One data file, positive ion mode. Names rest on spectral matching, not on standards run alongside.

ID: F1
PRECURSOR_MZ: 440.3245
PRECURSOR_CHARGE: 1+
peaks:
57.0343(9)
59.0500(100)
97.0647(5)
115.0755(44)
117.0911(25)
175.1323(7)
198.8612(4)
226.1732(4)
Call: Likely formula C21H42O8 ([M+NH4]+, ion C21H46NO8+). Likely class: Organooxygen compounds. Elutes at 44.9 min.
Possible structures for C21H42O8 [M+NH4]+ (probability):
CC(O)COC(C)COC(C)COC(C)COC(C)COC(C)COCC1CO1 (in silico): 0.10
CC(=O)COC(C)COC(C)COC(C)COC(C)COC(C)COC(C)CO (in silico): 0.03
none of these: 0.87
Assigned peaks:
57.0343: C3H5O+
59.0500: C3H7O+
97.0647: C6H9O+
115.0755: C6H11O2+
117.0911: C6H13O2+
175.1323: C9H19O3+

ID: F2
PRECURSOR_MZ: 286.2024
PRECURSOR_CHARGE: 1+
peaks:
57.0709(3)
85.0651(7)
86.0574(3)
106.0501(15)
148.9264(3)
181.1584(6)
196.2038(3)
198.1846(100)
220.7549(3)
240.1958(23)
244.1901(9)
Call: Ion formula C15H28NO4+; adduct and structure open. Likely class: Carboxylic acids and derivatives. Elutes at 45.0 min.
Assigned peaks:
85.0651: C5H9O+
106.0501: C3H8NO3+
181.1584: C12H21O+
198.1846: C12H24NO+ loss of C3H4O3
240.1958: C14H26NO2+ loss of CH2O2
244.1901: C13H26NO3+ loss of C2H2O

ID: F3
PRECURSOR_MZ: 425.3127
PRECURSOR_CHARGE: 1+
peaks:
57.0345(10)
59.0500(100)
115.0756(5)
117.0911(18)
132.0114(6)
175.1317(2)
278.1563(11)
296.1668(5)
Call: C21H44O8, seen as [M+H]+. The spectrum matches PPG (7), CC(O)COC(C)COC(C)COC(C)COC(C)COC(C)COC(C)CO (MSI level 2). Belongs to Organooxygen compounds. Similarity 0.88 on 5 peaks. Elutes at 44.9 min.
Assigned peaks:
57.0345: C3H5O+
59.0500: C3H7O+
115.0756: C6H11O2+
117.0911: C6H13O2+
175.1317: C9H19O3+

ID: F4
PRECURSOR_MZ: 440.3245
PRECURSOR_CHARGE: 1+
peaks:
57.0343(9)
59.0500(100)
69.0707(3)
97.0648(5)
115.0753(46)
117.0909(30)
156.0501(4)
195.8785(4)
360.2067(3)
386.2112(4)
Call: Likely formula C21H42O8 ([M+NH4]+, ion C21H46NO8+). Likely class: Organooxygen compounds. Elutes at 44.9 min.
Possible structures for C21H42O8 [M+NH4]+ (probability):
CC(O)COC(C)COC(C)COC(C)COC(C)COC(C)COCC1CO1 (in silico): 0.10
CC(=O)COC(C)COC(C)COC(C)COC(C)COC(C)COC(C)CO (in silico): 0.03
none of these: 0.87
Assigned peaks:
57.0343: C3H5O+
59.0500: C3H7O+
97.0648: C6H9O+
115.0753: C6H11O2+
117.0909: C6H13O2+
156.0501: C3H10NO6+

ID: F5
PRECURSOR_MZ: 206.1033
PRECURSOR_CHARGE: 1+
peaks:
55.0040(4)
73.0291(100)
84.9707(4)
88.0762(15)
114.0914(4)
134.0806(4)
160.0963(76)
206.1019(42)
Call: Likely formula C8H15NO5 ([M+H]+, ion C8H16NO5+). Likely class: Carboxylic acids and derivatives. Elutes at 44.9 min.
Possible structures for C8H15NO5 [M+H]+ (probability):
O=COCCN(CCO)CCOC=O (in silico): 0.12
none of these: 0.88
Assigned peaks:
73.0291: C3H5O2+
88.0762: C4H10NO+
114.0914: C6H12NO+ loss of C2H4O4
134.0806: C5H12NO3+ loss of C3H4O2
160.0963: C7H14NO3+ loss of CH2O2
206.1019: C8H16NO5+ (precursor)

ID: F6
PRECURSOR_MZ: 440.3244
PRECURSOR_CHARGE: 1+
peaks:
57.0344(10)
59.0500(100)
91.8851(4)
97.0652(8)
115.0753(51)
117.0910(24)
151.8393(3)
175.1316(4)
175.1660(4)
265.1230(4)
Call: Likely formula C21H42O8 ([M+NH4]+, ion C21H46NO8+). Likely class: Organooxygen compounds. Elutes at 45.0 min.
Possible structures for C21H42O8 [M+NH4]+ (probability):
CC(O)COC(C)COC(C)COC(C)COC(C)COC(C)COCC1CO1 (in silico): 0.10
CC(=O)COC(C)COC(C)COC(C)COC(C)COC(C)COC(C)CO (in silico): 0.03
none of these: 0.87
Assigned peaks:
57.0344: C3H5O+
59.0500: C3H7O+
97.0652: C6H9O+
115.0753: C6H11O2+
117.0910: C6H13O2+
175.1316: C9H19O3+

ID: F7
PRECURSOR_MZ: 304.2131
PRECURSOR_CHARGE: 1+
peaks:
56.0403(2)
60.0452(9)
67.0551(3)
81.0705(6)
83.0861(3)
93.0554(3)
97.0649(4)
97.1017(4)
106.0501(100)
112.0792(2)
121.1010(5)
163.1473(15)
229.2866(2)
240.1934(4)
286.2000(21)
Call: Likely formula C15H29NO5 ([M+H]+, ion C15H30NO5+). Elutes at 44.9 min.
Assigned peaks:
60.0452: C2H6NO+
81.0705: C6H9+
97.0649: C6H9O+
97.1017: C7H13+
106.0501: C3H8NO3+
121.1010: C9H13+
163.1473: C12H19+
240.1934: C14H26NO2+ loss of CH2O2 + H2O
286.2000: C15H28NO4+ loss of H2O

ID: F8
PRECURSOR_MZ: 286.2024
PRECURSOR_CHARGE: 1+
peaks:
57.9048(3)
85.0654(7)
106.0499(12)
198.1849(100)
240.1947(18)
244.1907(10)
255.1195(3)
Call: Ion formula C15H28NO4+; adduct and structure open. Likely class: Carboxylic acids and derivatives. Elutes at 44.9 min.
Assigned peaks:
85.0654: C5H9O+
106.0499: C3H8NO3+
198.1849: C12H24NO+ loss of C3H4O3
240.1947: C14H26NO2+ loss of CH2O2
244.1907: C13H26NO3+ loss of C2H2O

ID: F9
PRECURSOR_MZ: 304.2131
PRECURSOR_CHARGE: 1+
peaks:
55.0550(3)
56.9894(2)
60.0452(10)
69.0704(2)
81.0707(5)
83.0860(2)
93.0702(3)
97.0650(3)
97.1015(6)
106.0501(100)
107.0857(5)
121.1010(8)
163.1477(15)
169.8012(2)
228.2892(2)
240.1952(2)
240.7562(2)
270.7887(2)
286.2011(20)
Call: Likely formula C15H29NO5 ([M+H]+, ion C15H30NO5+). Elutes at 44.9 min.
Assigned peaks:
60.0452: C2H6NO+
81.0707: C6H9+
97.1015: C7H13+
106.0501: C3H8NO3+
107.0857: C8H11+
121.1010: C9H13+
163.1477: C12H19+
286.2011: C15H28NO4+ loss of H2O

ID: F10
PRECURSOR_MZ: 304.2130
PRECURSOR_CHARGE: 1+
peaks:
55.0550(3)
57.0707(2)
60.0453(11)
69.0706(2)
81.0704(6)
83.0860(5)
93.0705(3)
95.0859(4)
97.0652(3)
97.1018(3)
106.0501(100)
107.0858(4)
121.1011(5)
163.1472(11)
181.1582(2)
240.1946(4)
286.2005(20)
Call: Likely formula C15H29NO5 ([M+H]+, ion C15H30NO5+). Elutes at 45.0 min.
Assigned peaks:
60.0453: C2H6NO+
81.0704: C6H9+
83.0860: C6H11+
95.0859: C7H11+
106.0501: C3H8NO3+
121.1011: C9H13+
163.1472: C12H19+
286.2005: C15H28NO4+ loss of H2O

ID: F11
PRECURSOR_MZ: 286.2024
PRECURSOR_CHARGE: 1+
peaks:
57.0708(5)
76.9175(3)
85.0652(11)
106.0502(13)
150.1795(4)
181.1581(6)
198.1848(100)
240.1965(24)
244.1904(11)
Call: Ion formula C15H28NO4+; adduct and structure open. Likely class: Carboxylic acids and derivatives. Elutes at 44.9 min.
Assigned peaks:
57.0708: C4H9+
85.0652: C5H9O+
106.0502: C3H8NO3+
181.1581: C12H21O+
198.1848: C12H24NO+ loss of C3H4O3
240.1965: C14H26NO2+ loss of CH2O2
244.1904: C13H26NO3+ loss of C2H2O

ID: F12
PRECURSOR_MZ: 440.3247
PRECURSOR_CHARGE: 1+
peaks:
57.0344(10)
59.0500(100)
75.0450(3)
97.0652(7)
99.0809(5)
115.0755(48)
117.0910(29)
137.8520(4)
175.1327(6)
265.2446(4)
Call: Likely formula C21H42O8 ([M+NH4]+, ion C21H46NO8+). Likely class: Organooxygen compounds. Elutes at 44.9 min.
Possible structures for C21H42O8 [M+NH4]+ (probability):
CC(O)COC(C)COC(C)COC(C)COC(C)COC(C)COCC1CO1 (in silico): 0.10
CC(=O)COC(C)COC(C)COC(C)COC(C)COC(C)COC(C)CO (in silico): 0.03
none of these: 0.87
Assigned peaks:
57.0344: C3H5O+
59.0500: C3H7O+
97.0652: C6H9O+
99.0809: C6H11O+
115.0755: C6H11O2+
117.0910: C6H13O2+
175.1327: C9H19O3+

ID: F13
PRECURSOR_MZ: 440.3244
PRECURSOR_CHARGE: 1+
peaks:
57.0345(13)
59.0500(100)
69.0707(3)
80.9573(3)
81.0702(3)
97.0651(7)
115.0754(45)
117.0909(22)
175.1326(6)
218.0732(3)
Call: Likely formula C21H42O8 ([M+NH4]+, ion C21H46NO8+). Likely class: Organooxygen compounds. Elutes at 44.9 min.
Possible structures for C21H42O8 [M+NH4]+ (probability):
CC(O)COC(C)COC(C)COC(C)COC(C)COC(C)COCC1CO1 (in silico): 0.10
CC(=O)COC(C)COC(C)COC(C)COC(C)COC(C)COC(C)CO (in silico): 0.03
none of these: 0.87
Assigned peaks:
57.0345: C3H5O+
59.0500: C3H7O+
97.0651: C6H9O+
115.0754: C6H11O2+
117.0909: C6H13O2+
175.1326: C9H19O3+

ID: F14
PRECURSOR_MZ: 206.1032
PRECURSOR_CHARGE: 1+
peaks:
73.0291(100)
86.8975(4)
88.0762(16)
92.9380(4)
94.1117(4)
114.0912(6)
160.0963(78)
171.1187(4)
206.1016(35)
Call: Likely formula C8H15NO5 ([M+H]+, ion C8H16NO5+). Likely class: Carboxylic acids and derivatives. Elutes at 44.9 min.
Possible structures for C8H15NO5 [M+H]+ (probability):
O=COCCN(CCO)CCOC=O (in silico): 0.12
none of these: 0.88
Assigned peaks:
73.0291: C3H5O2+
88.0762: C4H10NO+
114.0912: C6H12NO+ loss of C2H4O4
160.0963: C7H14NO3+ loss of CH2O2
206.1016: C8H16NO5+ (precursor)

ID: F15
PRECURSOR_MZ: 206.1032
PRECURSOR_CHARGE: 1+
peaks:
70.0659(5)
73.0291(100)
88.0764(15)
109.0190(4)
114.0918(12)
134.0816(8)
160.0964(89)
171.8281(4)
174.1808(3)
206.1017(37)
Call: Likely formula C8H15NO5 ([M+H]+, ion C8H16NO5+). Likely class: Carboxylic acids and derivatives. Elutes at 44.9 min.
Possible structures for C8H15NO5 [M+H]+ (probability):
O=COCCN(CCO)CCOC=O (in silico): 0.12
none of these: 0.88
Assigned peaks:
70.0659: C4H8N+
73.0291: C3H5O2+
88.0764: C4H10NO+
114.0918: C6H12NO+ loss of C2H4O4
134.0816: C5H12NO3+ loss of C3H4O2
160.0964: C7H14NO3+ loss of CH2O2
206.1017: C8H16NO5+ (precursor)

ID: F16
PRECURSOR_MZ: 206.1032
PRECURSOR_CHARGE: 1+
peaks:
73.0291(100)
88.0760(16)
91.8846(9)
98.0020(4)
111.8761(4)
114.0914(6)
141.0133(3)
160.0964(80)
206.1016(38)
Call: Likely formula C8H15NO5 ([M+H]+, ion C8H16NO5+). Likely class: Carboxylic acids and derivatives. Elutes at 44.9 min.
Possible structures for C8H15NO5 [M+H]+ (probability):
O=COCCN(CCO)CCOC=O (in silico): 0.12
none of these: 0.88
Assigned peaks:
73.0291: C3H5O2+
88.0760: C4H10NO+
114.0914: C6H12NO+ loss of C2H4O4
160.0964: C7H14NO3+ loss of CH2O2
206.1016: C8H16NO5+ (precursor)

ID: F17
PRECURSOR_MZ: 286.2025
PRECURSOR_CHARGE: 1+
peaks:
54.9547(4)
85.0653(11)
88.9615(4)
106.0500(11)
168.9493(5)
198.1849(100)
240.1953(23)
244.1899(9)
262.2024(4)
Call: Ion formula C15H28NO4+; adduct and structure open. Likely class: Carboxylic acids and derivatives. Elutes at 44.9 min.
Assigned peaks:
85.0653: C5H9O+
106.0500: C3H8NO3+
198.1849: C12H24NO+ loss of C3H4O3
240.1953: C14H26NO2+ loss of CH2O2
244.1899: C13H26NO3+ loss of C2H2O

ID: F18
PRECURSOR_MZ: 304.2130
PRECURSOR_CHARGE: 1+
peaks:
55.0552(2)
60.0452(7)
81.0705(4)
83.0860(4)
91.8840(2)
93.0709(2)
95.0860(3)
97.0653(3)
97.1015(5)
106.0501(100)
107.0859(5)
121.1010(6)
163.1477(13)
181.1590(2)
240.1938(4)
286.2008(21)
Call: Likely formula C15H29NO5 ([M+H]+, ion C15H30NO5+). Elutes at 44.9 min.
Assigned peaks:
60.0452: C2H6NO+
97.1015: C7H13+
106.0501: C3H8NO3+
107.0859: C8H11+
121.1010: C9H13+
163.1477: C12H19+
240.1938: C14H26NO2+ loss of CH2O2 + H2O
286.2008: C15H28NO4+ loss of H2O

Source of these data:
Source: Streptomyces coelicolor
Acquired on: Diones UltiMate 3000
Preparation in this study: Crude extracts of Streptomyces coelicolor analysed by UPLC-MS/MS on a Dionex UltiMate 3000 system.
Title: Streptomyces data August 2019
Keywords: Streptomyces
